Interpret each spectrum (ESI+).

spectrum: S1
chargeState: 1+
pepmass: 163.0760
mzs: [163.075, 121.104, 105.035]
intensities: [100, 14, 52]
ann: ["C10H11O2+ precursor", null, "C7H5O+ (loss of C3H6O)"]
-> The ion is C10H11O2+. (p = 1.00). tR 2.2 min.
Candidates, with the chance of each: 0.23 Allyl benzoate, C=CCOC(=O)c1ccccc1 as [M+H]+; 0.15 Benzoylacetone, CC(=O)CC(=O)c1ccccc1 as [M+H]+; 0.05 3-hydroxypropyl benzoate, O=C(OCCCO)c1ccccc1 as [M+H-H2O]+; 0.57 none of these

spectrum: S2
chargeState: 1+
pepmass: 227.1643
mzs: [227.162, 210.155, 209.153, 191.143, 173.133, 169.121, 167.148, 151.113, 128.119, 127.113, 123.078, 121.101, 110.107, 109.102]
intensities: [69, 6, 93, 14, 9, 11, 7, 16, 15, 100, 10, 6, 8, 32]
ann: ["C13H23O3+ precursor", null, "C13H21O2+ (loss of H2O)", "C13H19O+ (loss of 2 H2O)", "C13H17+ (loss of 3 H2O)", "C10H17O2+ (loss of C3H6O)", null, "C10H15O+ (loss of C3H8O2)", null, "C8H15O+", null, "C9H13+", null, "C8H13+"]
-> The ion is C13H23O3+. (p = 1.00). tR 2.9 min.

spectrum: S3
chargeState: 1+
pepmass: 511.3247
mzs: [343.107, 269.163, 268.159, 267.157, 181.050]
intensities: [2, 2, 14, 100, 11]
ann: [null, null, null, null, "C9H9O4+"]
-> The ion is C26H48NaO8+. (p = 0.98). tR 3.0 min.

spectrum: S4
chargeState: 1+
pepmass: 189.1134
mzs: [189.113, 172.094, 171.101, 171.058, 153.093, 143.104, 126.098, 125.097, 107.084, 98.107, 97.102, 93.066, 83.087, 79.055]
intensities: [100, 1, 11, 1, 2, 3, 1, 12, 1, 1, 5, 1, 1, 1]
ann: ["C9H17O4+ precursor", null, "C9H15O3+ (loss of H2O)", null, null, null, null, "C8H13O+ (loss of CH2O2 + H2O)", "C8H11+ (loss of CH6O4)", null, "C7H13+ (loss of C2H4O4)", null, "C6H11+", null]
-> Neutral formula C9H16O4 ([M+H]+); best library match Azelaic acid, SMILES O=C(O)CCCCCCCC(=O)O. Lipid shorthand: FA 9:1;O2. tR 3.1 min.

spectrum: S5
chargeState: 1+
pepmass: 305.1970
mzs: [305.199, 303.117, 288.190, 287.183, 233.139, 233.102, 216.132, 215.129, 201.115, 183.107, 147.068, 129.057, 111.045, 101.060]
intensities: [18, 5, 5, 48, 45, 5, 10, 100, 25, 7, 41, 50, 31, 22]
ann: ["C15H29O6+ precursor", null, null, "C15H27O5+ (loss of H2O)", "C11H21O5+ (loss of C4H8O)", "C10H17O6+ (loss of C5H12)", null, "C11H19O4+ (loss of C4H10O2)", null, null, null, null, "C6H7O2+", "C5H9O2+"]
-> Likely formula C15H28O6 ([M+H]+, ion C15H29O6+). Class: Fatty Acyls. (p = 0.96). tR 3.6 min.
Candidates for C15H28O6 [M+H]+, with the chance of each: 0.09 CC(C)(CO)COC(=O)CCCCC(=O)OCCCCO (in silico); 0.06 O=C(CCCCC(=O)OCCCCCO)OCCCCO (in silico); 0.85 none of these

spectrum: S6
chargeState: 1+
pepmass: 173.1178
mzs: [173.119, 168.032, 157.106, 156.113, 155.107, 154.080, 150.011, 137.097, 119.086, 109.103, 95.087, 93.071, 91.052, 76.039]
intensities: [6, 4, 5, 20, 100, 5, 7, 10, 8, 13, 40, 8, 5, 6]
ann: ["C9H17O3+ precursor", null, null, null, "C9H15O2+ (loss of H2O)", null, null, "C9H13O+ (loss of 2 H2O)", "C9H11+ (loss of 3 H2O)", "C8H13+ (loss of CH2O2 + H2O)", "C7H11+ (loss of C2H6O3)", "C7H9+ (loss of C2H8O3)", null, null]
-> Likely formula C9H16O3 ([M+H]+, ion C9H17O3+). (p = 0.94). tR 3.7 min.
Candidates for C9H16O3 [M+H]+, with the chance of each: 0.20 4-oxononanoic acid, CCCCCC(=O)CCC(=O)O; 0.06 6-(2-hydroxybutyl)oxan-2-one, CCC(O)CC1CCCC(=O)O1; 0.74 none of these

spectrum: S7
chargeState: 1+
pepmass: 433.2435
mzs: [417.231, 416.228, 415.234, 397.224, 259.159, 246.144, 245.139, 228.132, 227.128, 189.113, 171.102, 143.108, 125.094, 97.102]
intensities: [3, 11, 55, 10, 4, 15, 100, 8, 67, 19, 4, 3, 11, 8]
ann: [null, null, "C21H35O8+ (loss of H2O)", "C21H33O7+ (loss of 2 H2O)", null, null, "C12H21O5+", null, "C12H19O4+", "C9H17O4+", "C9H15O3+", null, null, "C7H13+"]
-> Best ion formula, uncertain: C21H37O9+. tR 4.3 min.

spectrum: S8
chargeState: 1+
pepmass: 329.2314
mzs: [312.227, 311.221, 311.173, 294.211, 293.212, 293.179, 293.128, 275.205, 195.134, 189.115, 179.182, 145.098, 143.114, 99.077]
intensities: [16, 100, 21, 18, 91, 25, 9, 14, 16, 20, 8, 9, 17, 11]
ann: [null, "C18H31O4+ (loss of H2O)", null, null, "C18H29O3+ (loss of 2 H2O)", null, null, null, null, null, null, null, null, null]
-> The ion is C18H33O5+. (p = 0.95). tR 4.5 min.

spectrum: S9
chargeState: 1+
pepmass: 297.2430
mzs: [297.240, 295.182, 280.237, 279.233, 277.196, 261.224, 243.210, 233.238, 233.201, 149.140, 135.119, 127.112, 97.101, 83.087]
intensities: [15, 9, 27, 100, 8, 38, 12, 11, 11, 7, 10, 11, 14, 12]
ann: ["C18H33O3+ precursor", null, null, "C18H31O2+ (loss of H2O)", null, null, "C18H27+ (loss of 3 H2O)", null, null, null, null, "C8H15O+", "C7H13+", "C6H11+"]
-> The ion is C18H33O3+. (p = 0.94). tR 4.9 min.

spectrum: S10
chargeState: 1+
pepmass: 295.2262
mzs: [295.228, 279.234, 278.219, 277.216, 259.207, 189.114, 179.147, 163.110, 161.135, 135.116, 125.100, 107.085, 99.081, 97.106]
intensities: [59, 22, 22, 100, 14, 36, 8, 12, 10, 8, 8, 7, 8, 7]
ann: ["C18H31O3+ precursor", null, null, "C18H29O2+ (loss of H2O)", "C18H27O+ (loss of 2 H2O)", null, null, "C11H15O+", null, "C10H15+", null, "C8H11+", "C6H11O+", null]
-> The ion is C18H31O3+. (p = 0.99). tR 5.2 min.

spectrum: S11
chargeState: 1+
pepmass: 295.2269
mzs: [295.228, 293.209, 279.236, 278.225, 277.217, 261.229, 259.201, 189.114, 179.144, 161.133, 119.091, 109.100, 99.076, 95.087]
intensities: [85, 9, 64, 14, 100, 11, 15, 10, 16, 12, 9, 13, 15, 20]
ann: ["C18H31O3+ precursor", null, null, null, "C18H29O2+ (loss of H2O)", null, null, null, "C12H19O+", "C12H17+", null, "C8H13+", null, "C7H11+"]
-> The ion is C18H31O3+. (p = 1.00). tR 5.3 min.

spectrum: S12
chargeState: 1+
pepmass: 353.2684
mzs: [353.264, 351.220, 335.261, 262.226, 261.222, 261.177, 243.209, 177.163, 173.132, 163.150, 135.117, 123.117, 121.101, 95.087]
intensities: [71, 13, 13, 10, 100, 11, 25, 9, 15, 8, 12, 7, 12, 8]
ann: [null, null, "C21H35O3+ (loss of H2O)", null, "C18H29O+ (loss of C3H8O3)", null, "C18H27+", "C13H21+", "C13H17+", "C12H19+", "C10H15+", "C9H15+", "C9H13+", "C7H11+"]
-> [M+H]+ of C21H36O4. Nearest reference: MG 18:3; the fit is partial. Compound class: monoacylglycerol. tR 5.5 min.

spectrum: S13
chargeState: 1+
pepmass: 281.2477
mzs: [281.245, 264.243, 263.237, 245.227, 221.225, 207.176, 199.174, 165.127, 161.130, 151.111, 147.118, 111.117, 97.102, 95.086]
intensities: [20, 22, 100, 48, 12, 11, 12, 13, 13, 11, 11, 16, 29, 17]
ann: ["C18H33O2+ precursor", null, "C18H31O+ (loss of H2O)", "C18H29+ (loss of 2 H2O)", "C16H29+ (loss of C2H4O2)", "C14H23O+ (loss of C4H10O)", null, "C11H17O+", null, "C10H15O+", "C11H15+", "C8H15+", "C7H13+", "C7H11+"]
-> The ion is C18H33O2+. (p = 1.00). tR 6.1 min.

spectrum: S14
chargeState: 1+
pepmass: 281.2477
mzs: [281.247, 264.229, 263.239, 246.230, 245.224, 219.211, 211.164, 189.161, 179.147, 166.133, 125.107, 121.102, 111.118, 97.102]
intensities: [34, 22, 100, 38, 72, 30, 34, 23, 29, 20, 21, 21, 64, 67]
ann: ["C18H33O2+ precursor", null, "C18H31O+ (loss of H2O)", null, "C18H29+ (loss of 2 H2O)", "C16H27+ (loss of C2H6O2)", null, null, null, null, null, "C9H13+", "C8H15+", "C7H13+"]
-> The ion is C18H33O2+. Class: Fatty Acyls. (p = 1.00). tR 6.1 min.

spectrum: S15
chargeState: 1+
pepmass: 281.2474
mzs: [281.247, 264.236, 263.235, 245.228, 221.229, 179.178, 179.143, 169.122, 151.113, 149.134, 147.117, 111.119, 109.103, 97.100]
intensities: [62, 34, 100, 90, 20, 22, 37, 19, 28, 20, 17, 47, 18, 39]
ann: ["C18H33O2+ precursor", null, "C18H31O+ (loss of H2O)", "C18H29+ (loss of 2 H2O)", null, "C13H23+", "C12H19O+", "C10H17O2+", "C10H15O+", "C11H17+", "C11H15+", "C8H15+", "C8H13+", "C7H13+"]
-> The ion is C18H33O2+. Class: Fatty Acyls. (p = 1.00). tR 6.2 min.

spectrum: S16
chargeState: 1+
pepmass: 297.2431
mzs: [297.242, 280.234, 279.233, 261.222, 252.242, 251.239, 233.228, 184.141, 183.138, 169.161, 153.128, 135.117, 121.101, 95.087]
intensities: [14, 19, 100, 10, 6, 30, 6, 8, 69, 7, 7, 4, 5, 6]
ann: ["C18H33O3+ precursor", null, "C18H31O2+ (loss of H2O)", "C18H29O+ (loss of 2 H2O)", null, "C17H31O+ (loss of CH2O2)", "C17H29+ (loss of CH2O2 + H2O)", null, "C11H19O2+", null, "C10H17O+", null, "C9H13+", "C7H11+"]
-> The ion is C18H33O3+. (p = 1.00). tR 6.4 min.

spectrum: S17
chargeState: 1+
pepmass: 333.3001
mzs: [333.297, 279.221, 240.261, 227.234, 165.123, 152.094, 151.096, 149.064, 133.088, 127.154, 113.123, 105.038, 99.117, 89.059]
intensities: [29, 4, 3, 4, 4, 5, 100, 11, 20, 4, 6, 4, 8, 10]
ann: ["C19H41O4+ precursor", null, null, null, null, null, "C6H15O4+", null, null, null, null, null, "C7H15+", null]
-> Likely formula C19H40O4 ([M+H]+, ion C19H41O4+). Class: Organooxygen compounds. (p = 0.95). tR 6.6 min.
Candidates for C19H40O4 [M+H]+, with the chance of each: 0.51 2-[2-(2-tridecoxyethoxy)ethoxy]ethanol, CCCCCCCCCCCCCOCCOCCOCCO; 0.05 2-[2-[2-(11-methyldodecoxy)ethoxy]ethoxy]ethanol, CC(C)CCCCCCCCCCOCCOCCOCCO; 0.44 none of these

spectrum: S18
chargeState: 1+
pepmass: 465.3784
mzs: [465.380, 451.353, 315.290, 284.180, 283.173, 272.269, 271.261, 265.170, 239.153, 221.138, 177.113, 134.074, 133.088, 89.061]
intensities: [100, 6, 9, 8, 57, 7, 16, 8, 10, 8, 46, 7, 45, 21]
ann: ["C25H53O7+ precursor", null, "C19H39O3+", null, "C12H27O7+", null, "C17H35O2+", null, null, null, null, null, null, null]
-> Likely formula C25H52O7 ([M+H]+, ion C25H53O7+). (p = 0.94). tR 6.6 min.
Candidates for C25H52O7 [M+H]+, with the chance of each: 0.34 CCCCCCCCCCCCCOCCOCCOCCOCCOCCOCCO; 0.13 CC(C)CCCCCCCCCCOCCOCCOCCOCCOCCOCCO; 0.53 none of these

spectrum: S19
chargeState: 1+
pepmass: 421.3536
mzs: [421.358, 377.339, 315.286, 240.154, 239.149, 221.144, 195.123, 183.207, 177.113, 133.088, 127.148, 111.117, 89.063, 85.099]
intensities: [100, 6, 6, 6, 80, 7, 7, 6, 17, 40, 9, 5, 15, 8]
ann: ["C23H49O6+ precursor", null, "C19H39O3+", null, "C10H23O6+", null, "C8H19O5+", null, null, null, "C9H19+", "C8H15+", null, null]
-> Likely formula C23H48O6 ([M+H]+, ion C23H49O6+). Class: Organooxygen compounds. (p = 0.92). tR 6.7 min.
Candidates for C23H48O6 [M+H]+, with the chance of each: 0.46 2-[2-[2-[2-(2-tridecoxyethoxy)ethoxy]ethoxy]ethoxy]ethanol, CCCCCCCCCCCCCOCCOCCOCCOCCOCCO; 0.04 CC(C)CC(C)CC(C)CC(C)COCCOCCOCCOCCOCCO; 0.03 CC(C)CC(C)CCCC(C)CCOCCOCCOCCOCCOCCO; 0.47 none of these

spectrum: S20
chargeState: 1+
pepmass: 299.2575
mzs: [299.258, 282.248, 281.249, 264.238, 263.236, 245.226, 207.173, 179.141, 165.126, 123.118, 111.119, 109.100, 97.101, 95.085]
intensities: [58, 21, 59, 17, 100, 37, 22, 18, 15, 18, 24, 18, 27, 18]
ann: ["C18H35O3+ precursor", null, "C18H33O2+ (loss of H2O)", null, "C18H31O+ (loss of 2 H2O)", "C18H29+ (loss of 3 H2O)", null, null, null, "C9H15+", null, "C8H13+", "C7H13+", "C7H11+"]
-> The ion is C18H35O3+. (p = 1.00). tR 6.8 min.

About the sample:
Species: Homo sapiens
Acquired on: maXis
Clinical group: deceased
Method: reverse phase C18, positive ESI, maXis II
Treatment: decomposition of donor body outdoors
Material: skin swab
Extract: 80% methanol
Project: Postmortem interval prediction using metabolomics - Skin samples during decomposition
